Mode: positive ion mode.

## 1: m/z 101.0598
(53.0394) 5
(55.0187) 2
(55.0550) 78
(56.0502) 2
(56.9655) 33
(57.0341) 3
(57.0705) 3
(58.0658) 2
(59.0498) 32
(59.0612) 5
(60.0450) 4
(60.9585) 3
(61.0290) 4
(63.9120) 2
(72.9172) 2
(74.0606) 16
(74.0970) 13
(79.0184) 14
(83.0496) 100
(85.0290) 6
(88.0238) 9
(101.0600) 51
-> Ion C5H9O2+, likely [M+H]+ of C5H8O2; structure open. Estimated probability 0.99. Observed at 418 s.
Peak formulas, by exact mass: m/z 53.0394 C4H5+ (loss of CH4O2); m/z 55.0550 C4H7+ (loss of CH2O2); m/z 59.0498 C3H7O+ (loss of C2H2O); m/z 83.0496 C5H7O+ (loss of H2O); m/z 85.0290 C4H5O2+ (loss of CH4); m/z 101.0600 C5H9O2+ (precursor)
Structure candidates for C5H8O2 [M+H]+, most likely first: 0.19 Acetylacetone, CC(=O)CC(C)=O; 0.10 4-Oxopentanal, CC(=O)CCC=O; 0.09 Glutaraldehyde, O=CCCCC=O; 0.62 something else

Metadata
The study covers: Bacteria, Fungi
Acquired on: Q Exactive Plus
Material: building material coupon swab
Setting: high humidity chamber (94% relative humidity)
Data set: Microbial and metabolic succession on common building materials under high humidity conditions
